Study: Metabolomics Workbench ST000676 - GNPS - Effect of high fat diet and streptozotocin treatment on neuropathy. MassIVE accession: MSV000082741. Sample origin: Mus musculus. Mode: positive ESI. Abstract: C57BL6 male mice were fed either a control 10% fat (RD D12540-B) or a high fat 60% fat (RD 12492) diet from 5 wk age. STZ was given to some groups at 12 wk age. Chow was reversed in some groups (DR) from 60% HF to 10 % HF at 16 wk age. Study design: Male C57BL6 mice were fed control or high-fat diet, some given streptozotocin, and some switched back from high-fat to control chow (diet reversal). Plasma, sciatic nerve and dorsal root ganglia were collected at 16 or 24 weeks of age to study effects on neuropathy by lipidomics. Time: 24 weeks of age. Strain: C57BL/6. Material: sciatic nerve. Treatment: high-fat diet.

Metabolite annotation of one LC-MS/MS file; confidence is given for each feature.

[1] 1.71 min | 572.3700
dominant | 572.3655 [C30H55NO7P+ precursor]
major | 184.0728 [C5H15NO4P+]
trace | 86.0969 104.1057 124.9976 512.1251 554.3435 554.3740 570.5620
Assignment: LPC 22:4, C30H54NO7P, [M+H]+; lysophosphatidylcholine by its class-specific fragments.

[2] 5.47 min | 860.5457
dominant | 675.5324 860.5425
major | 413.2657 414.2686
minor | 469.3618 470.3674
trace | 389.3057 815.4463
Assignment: PS 42:8, C48H78NO10P, [M+H]+; phosphatidylserine by its class-specific fragments.

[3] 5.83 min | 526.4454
dominant | 491.4109 [C31H55O4+ (H2O + NH3 lost)]
minor | 229.1777 311.2584 [C19H35O3+] 337.2757 339.2906 [C21H39O3+ (C10H21NO2 lost)] 354.2765 477.4322 509.4262
trace | 385.2704 509.4559
Assignment: Best ion formula, uncertain: C31H60NO5+.

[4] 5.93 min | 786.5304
dominant | 601.5195 [C39H69O4+ (C3H8NO6P lost)] 786.5342 [C42H77NO10P+ precursor]
minor | 184.0720 726.5638
Assignment: [M+H]+ of PS 36:3, C42H76NO10P (rule-based lipid annotation). Only the total of carbons and double bonds is known.

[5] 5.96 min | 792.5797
dominant | 184.0724 [C5H15NO4P+] 603.5336 [C39H71O4+ (C3H12NO6P lost)]
major | 605.5464 [C39H73O4+ (C3H10NO6P lost)] 607.5532 651.5344 775.5482 [C42H80O10P+ (NH3 lost)]
minor | 370.3553 493.3880 [C30H53O5+] 606.5422 [C38H72NO4+ (C4H11O6P lost)] 734.5693 [C40H81NO8P+ (C2H2O2 lost)]
Assignment: Formula only (level 4): ion C42H83NO10P+; adduct uncertain.

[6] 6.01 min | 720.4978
dominant | 184.0723 [C5H15NO4P+] 385.2739 [C25H37O3+]
major | 185.0760 336.2290 [C16H35NO4P+] 579.4783 [C39H63O3+ (C2H8NO4P lost)] 605.5500
minor | 186.0771 508.2823 [C27H43NO6P+] 523.4629 622.4893
Assignment: Composition C41H71NO7P+; not identified further.

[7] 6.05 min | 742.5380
dominant | 601.5138 742.5377 [C41H77NO8P+ precursor]
major | 724.5718
minor | 262.2517 [C18H32N+] 544.5107 [C36H66NO2+ (C5H11O6P lost)] 562.5186 [C36H68NO3+ (C5H9O5P lost)] 600.5064 627.5362
trace | 599.5007 [C39H67O4+ (C2H10NO4P lost)] 683.4570
Assignment: Level 3: PE 36:3 | C41H76NO8P | [M+H]+.

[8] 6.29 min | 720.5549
dominant | 577.5202 [C37H69O4+ (C2H10NO4P lost)]
major | 184.0730 [C5H15NO4P+] 185.0756
minor | 186.0773 605.5494 703.5280 [C39H76O8P+ (NH3 lost)]
Assignment: Composition C39H79NO8P+; not identified further. Likely class: Glycerophospholipids.

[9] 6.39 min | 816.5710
dominant | 631.5667 [C41H75O4+ (C3H8NO6P lost)] 758.5717 [C42H81NO8P+ (C2H2O2 lost)]
minor | 184.0733 675.5345
Assignment: phosphatidylserine; PS 38:2; C44H82NO10P; [M+H]+.

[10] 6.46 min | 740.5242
dominant | 599.5029 [C39H67O4+ (C2H8NO4P lost)] 740.5226 [C41H75NO8P+ precursor]
minor | 313.2736 [C19H37O3+]
Assignment: Lipid: PE 36:4 (C41H74NO8P, [M+H]+). Only the total of carbons and double bonds is known.

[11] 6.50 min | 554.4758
dominant | 519.4414 [C33H59O4+ (H2O + NH3 lost)]
major | 339.2877 [C21H39O3+] 554.4787 [C33H64NO5+ precursor]
minor | 255.1965 [C15H27O3+] 257.2111 [C15H29O3+] 311.2568 [C19H35O3+] 337.2718 [C21H37O3+] 536.5027 537.4512 [C33H61O5+ (NH3 lost)]
trace | 283.2223
Assignment: Likely formula C33H60O5 ([M+NH4]+, ion C33H64NO5+). Likely class: Glycerolipids.

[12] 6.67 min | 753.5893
dominant | 753.5900 [C41H83N2NaO6P+ precursor]
major | 694.5167 [C38H74NNaO6P+ (C3H9N lost)]
minor | 570.5231
trace | 751.1947
Assignment: Likely formula C41H83N2O6P ([M+Na]+, ion C41H83N2NaO6P+).

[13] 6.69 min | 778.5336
dominant | 637.5203 [C42H69O4+ (C2H8NO4P lost)]
major | 605.5479 [C39H73O4+ (C5H4NO4P lost)] 720.5789
minor | 184.0720 387.2806 388.2849 [C24H38NO3+] 598.5456 719.5820 760.6113
trace | 339.2906
Assignment: Composition C44H77NO8P+; not identified further. Likely class: Glycerophospholipids.

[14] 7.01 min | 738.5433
dominant | 738.5504 [C42H77NO7P+ precursor]
major | 361.2744 [C23H37O3+] 378.2770
minor | 597.5251 [C40H69O3+ (C2H8NO4P lost)]
trace | 269.2269 [C20H29+] 280.2985 [C19H38N+] 293.2832 [C20H37O+] 339.2873 484.2841 [C25H43NO6P+] 623.5155
Assignment: Formula only (level 4): C42H76NO7P, [M+H]+.

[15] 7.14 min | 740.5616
dominant | 740.5585 [C42H79NO7P+ precursor]
major | 599.5402 [C40H71O3+ (C2H8NO4P lost)]
minor | 339.2882 [C21H39O3+] 402.2744 [C21H41NO4P+]
trace | 325.2721 [C20H37O3+] 337.2770 351.2875 [C22H39O3+] 353.3008 681.4843 [C39H70O7P+ (C3H9N lost)] 697.4764
Assignment: Best ion formula, uncertain: C42H79NO7P+.

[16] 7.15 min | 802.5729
dominant | 802.5777 [C47H81NO7P+ precursor]
major | 413.3034
minor | 390.2763 [C20H41NO4P+] 661.5563 [C45H73O3+ (C2H8NO4P lost)] 744.5908
trace | 184.0739 [C5H15NO4P+] 415.3206 522.3578 [C33H48NO4+] 536.3142 [C29H47NO6P+] 742.5035
Assignment: Composition C47H81NO7P+; not identified further. Likely class: Glycerophospholipids.

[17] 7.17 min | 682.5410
dominant | 682.5437 [C43H72NO5+ precursor]
major | 337.2722 [C21H37O3+] 647.5026 [C43H67O4+ (H2O + NH3 lost)] 665.5109 [C43H69O5+ (NH3 lost)]
minor | 311.2407 361.2753 [C26H35N+•] 385.2686
trace | 203.1805 269.2304 293.2239
Assignment: Composition C43H72NO5+; not identified further. Likely class: Glycerolipids.

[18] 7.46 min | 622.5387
dominant | 587.5043 [C38H67O4+ (H2O + NH3 lost)] 622.5406 [C38H72NO5+ precursor]
major | 325.2717 [C20H37O3+] 337.2750 [C21H37O3+] 605.5119 [C38H69O5+ (NH3 lost)]
minor | 339.2912
trace | 313.2764 604.5940
Assignment: Level 3: DG 17:1_18:2 | C38H68O5 | [M+NH4]+. Chain lengths come from the fragments; sn-positions and double-bond positions are open.

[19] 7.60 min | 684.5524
dominant | 339.2902 [C21H39O3+] 649.5217 [C43H69O4+ (H2O + NH3 lost)] 684.5592 [C43H74NO5+ precursor]
major | 667.4747 667.5299 [C43H71O5+ (NH3 lost)]
minor | 293.2299 311.2369 [C22H31O+] 385.2764 611.4102
trace | 555.3326
Assignment: Likely formula C43H70O5 ([M+NH4]+, ion C43H74NO5+). Likely class: Glycerolipids.

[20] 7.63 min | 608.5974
dominant | 496.2691 590.5854 [C39H76NO2+ (H2O lost)]
major | 264.2679 [C18H34N+] 495.2601 552.3336 608.5924 [C39H78NO3+ precursor]
minor | 282.2789 [C18H36NO+] 439.2004 440.2103 572.5653
Assignment: Lipid: Cer 18:1;O2/21:0 (C39H77NO3, [M+H]+).

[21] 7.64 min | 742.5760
dominant | 742.5748 [C42H81NO7P+ precursor]
major | 339.2895 [C21H39O3+]
minor | 353.3054 [C22H41O3+] 390.2760 [C20H41NO4P+] 404.2932 601.5522 [C40H73O3+ (C2H8NO4P lost)] 627.5341 [C41H71O4+ (CH10NO3P lost)]
trace | 337.2704 365.3103 725.5043
Assignment: Composition C42H81NO7P+; not identified further. Likely class: Glycerophospholipids.

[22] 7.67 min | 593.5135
dominant | 575.4997 [C37H67O4+ (H2O lost)]
major | 313.2736 [C19H37O3+] 337.2728 [C21H37O3+]
minor | 263.2349 575.5565
trace | 245.2325 311.2647 339.2949
Assignment: Likely formula C37H68O5 ([M+H]+, ion C37H69O5+). Likely class: Glycerolipids.

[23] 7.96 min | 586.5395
dominant | 551.5041 [C35H67O4+ (H2O + NH3 lost)]
major | 313.2735 [C19H37O3+]
minor | 586.5374 [C35H72NO5+ precursor]
trace | 569.5133
Assignment: Likely formula C35H68O5 ([M+NH4]+, ion C35H72NO5+). Likely class: Glycerolipids.

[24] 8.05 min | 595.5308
dominant | 577.5195 [C37H69O4+ (H2O lost)]
major | 313.2721 [C19H37O3+] 595.5267 [C37H71O5+ precursor]
minor | 264.2690 339.2908 [C21H39O3+] 577.5745
trace | 265.2697 559.5621
Assignment: Likely formula C37H70O5 ([M+H]+, ion C37H71O5+). Likely class: Glycerolipids.

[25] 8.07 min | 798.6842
dominant | 780.6749 798.6823 [C47H92NO8+ precursor]
major | 264.2688 [C18H34N+] 618.6208 [C41H80NO2+ (C6H12O6 lost)]
minor | 600.6113 636.6289
trace | 282.2802 [C18H36NO+] 588.6119 602.6265
Assignment: HexCer 18:1;O2/23:0, C47H91NO8, [M+H]+ (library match).

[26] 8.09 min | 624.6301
dominant | 606.6198 [C40H80NO2+ (H2O lost)] 624.6296 [C40H82NO3+ precursor]
minor | 266.2850 [C18H36N+] 284.2965 340.3575 [C22H46NO+] 588.6086 [C40H78NO+ (2 H2O lost)]
trace | 302.3061 [C18H40NO2+]
Assignment: C40H81NO3, seen as [M+H]+: Cer 40:0;O2. (ceramide)

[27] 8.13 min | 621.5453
dominant | 603.5336 [C39H71O4+ (H2O lost)]
major | 339.2875 [C21H39O3+] 621.5439 [C39H73O5+ precursor]
minor | 262.2504 263.2531 341.3047 [C21H41O3+]
trace | 265.2710 337.2648 337.2822 585.5760
Assignment: Composition C39H73O5+; not identified further. Another ion of the same compound would help confirm this.

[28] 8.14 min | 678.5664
dominant | 678.5670 [C41H76NO6+ precursor]
major | 381.3008 [C23H41O4+] 407.3156 [C25H43O4+] 573.4883 [C37H65O4+ (C4H11NO2 lost)]
minor | 379.2852 [C23H39O4+] 601.5196 [C39H69O4+ (C2H7NO2 lost)] 661.5411 [C41H73O6+ (NH3 lost)]
trace | 263.2368 [C18H31O+] 643.5227 676.4169
Assignment: Best ion formula, uncertain: C41H76NO6+.

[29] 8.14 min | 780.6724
dominant | 780.6717 [C47H90NO7+ precursor]
major | 264.2692 [C18H34N+]
minor | 600.6096 [C41H78NO+ (C6H12O6 lost)] 618.6201 [C41H80NO2+ (C6H10O5 lost)]
trace | 252.2688 [C17H34N+] 282.2781 [C18H36NO+] 354.3748 588.6109 602.6277 778.1788
Assignment: Likely formula C47H91NO8 ([M+H-H2O]+, ion C47H90NO7+).

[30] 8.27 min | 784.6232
dominant | 784.6222 [C45H87NO7P+ precursor]
major | 395.3510 [C25H47O3+]
minor | 339.2896 [C21H39O3+] 390.2761 [C20H41NO4P+] 604.6027 [C40H78NO2+ (C5H9O5P lost)] 643.6011 [C43H79O3+ (C2H8NO4P lost)] 728.5609 [C41H79NO7P+ (C4H8 lost)] 766.6539
trace | 264.2691 [C18H34N+] 393.3338 [C25H45O3+]
Assignment: Composition C45H87NO7P+; not identified further. Likely class: Glycerophospholipids.
